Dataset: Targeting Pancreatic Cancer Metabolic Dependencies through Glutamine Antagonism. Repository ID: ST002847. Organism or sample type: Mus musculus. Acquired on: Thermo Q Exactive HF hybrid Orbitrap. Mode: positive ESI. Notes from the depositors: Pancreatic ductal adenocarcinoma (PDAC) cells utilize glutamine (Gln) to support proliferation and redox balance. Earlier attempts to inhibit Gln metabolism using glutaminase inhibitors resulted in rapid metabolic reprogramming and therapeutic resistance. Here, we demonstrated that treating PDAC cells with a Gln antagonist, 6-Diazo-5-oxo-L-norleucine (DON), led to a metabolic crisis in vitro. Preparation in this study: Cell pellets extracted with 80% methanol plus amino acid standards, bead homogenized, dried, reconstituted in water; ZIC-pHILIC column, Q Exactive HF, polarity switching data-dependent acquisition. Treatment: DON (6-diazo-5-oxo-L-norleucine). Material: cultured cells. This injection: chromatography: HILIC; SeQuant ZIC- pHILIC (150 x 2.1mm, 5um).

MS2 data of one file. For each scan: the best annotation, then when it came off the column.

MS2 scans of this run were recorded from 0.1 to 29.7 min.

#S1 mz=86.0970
strong (>30%): 86.097 [precursor]
medium (5-30%): 69.071 [C5H9+ loss of NH3]
weak (<5%): 78.084 78.062 78.072 78.053 78.089 78.096
Call: Composition C5H12N+; not identified further. RT 18.1 min.

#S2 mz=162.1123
strong (>30%): 162.113 [precursor]
medium (5-30%): 103.039 [C4H7O3+ loss of C3H9N] 60.082 [C3H10N+] 102.092 [C5H12NO+ loss of C2H4O2] 85.029 [C4H5O2+ loss of C3H11NO] 121.991 78.073 122.011
weak (<5%): 121.967 78.083 78.060 57.034 [C3H5O+] 78.078 121.981 78.065 78.089 58.066 [C3H8N+] 108.964
Call: Composition C7H16NO3+; not identified further. RT 9.6 min.

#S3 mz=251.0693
strong (>30%): 122.027 [C3H8NO2S+] 84.045 [C4H6NO+] 130.050 [C5H8NO3+ (piece *C(=O)CCC(N)C(=O)O)]
medium (5-30%): 251.070 [precursor] 188.038 [C7H10NO3S+ loss of CH5NO2] 234.043 76.022 [C2H6NS+] 142.032 [C6H8NOS+] 56.050 58.996 105.001 [C3H5O2S+] 121.991
weak (<5%): 78.074 78.085 78.060 121.963 86.990 [C3H3OS+] 78.068
Call: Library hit: gamma-Glutamylcysteine; C8H14N2O5S; [M+H]+; NC(CCC(=O)NC(CS)C(=O)O)C(=O)O. RT 11.4 min.

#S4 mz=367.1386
strong (>30%): 184.073 [C5H15NO4P+] 104.107 [C5H14NO+] 367.139 [precursor]
medium (5-30%): 86.097 [C5H12N+] 125.000 [C2H6O4P+] 98.985 [H4O4P+] 71.074 60.082 [C3H10N+]
weak (<5%): 121.994 198.089 78.076 78.086 122.014
Call: Composition C10H29N2O8P2+; not identified further. This ion alone may not settle the call. RT 12.0 min.

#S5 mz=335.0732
strong (>30%): 98.985 [H4O4P+] 335.074 [precursor] 173.021 [C3H10O6P+] 261.037
medium (5-30%): 109.029 [C6H5O2+] 81.034 [C5H5O+]
weak (<5%): 163.060 [C6H11O5+] 116.995 127.039 121.996 145.050 99.045 85.029 155.010 75.045 57.034 121.978 78.080
Call: Ion C9H20O11P+, likely [M+H]+ of C9H19O11P; structure open. Likely class: Glycerophospholipids. RT 13.1 min.
Candidates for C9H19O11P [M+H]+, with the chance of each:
  0.39 Glycerylphosphoinositol, O=P(O)(OCC(O)CO)OC1C(O)C(O)C(O)C(O)C1O
  0.04 O=P(O)(OCC(O)CO)OC1OC(CO)C(O)C(O)C1O
  0.03 O=P(O)(OC(CO)CO)OC1C(O)C(O)C(O)C(O)C1O (in silico)
  0.54 not listed

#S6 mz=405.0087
strong (>30%): 97.029 [C5H5O2+]
weak (<5%): 121.999 78.066 78.077 211.051 69.034 78.091 274.972 113.035 121.978 122.014 405.008 [precursor] 121.967 227.066 78.086 176.995 292.984 307.032
Call: [M+H]+ of C9H14N2O12P2: Uridine 5'-diphosphate, O=c1ccn(C2OC(COP(=O)(O)OP(=O)(O)O)C(O)C2O)c(=O)[nH]1, or an isomer much like it. RT 13.7 min.

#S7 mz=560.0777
strong (>30%): 136.062 348.070
medium (5-30%): 560.078 [precursor] 97.029 [C5H5O2+] 137.046 [C5H5N4O+] 121.995
weak (<5%): 78.077 119.035 542.072 428.036 524.057 78.066 121.975 487.979 78.084 122.010 78.061 109.025
Call: [M+H]+ of C15H23N5O14P2: Adenosine 5'-diphosphoribose, Nc1ncnc2c1ncn2C1OC(COP(=O)(O)OP(=O)(O)OCC(O)C(O)C(O)C=O)C(O)C1O, or an isomer much like it. Likely class: Purine nucleotides. RT 12.2 min.
Candidates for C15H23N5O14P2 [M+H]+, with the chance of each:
  0.13 Adenosine 5'-diphosphoribose, Nc1ncnc2c1ncn2C1OC(COP(=O)(O)OP(=O)(O)OCC2OC(O)C(O)C2O)C(O)C1O
  0.87 not listed
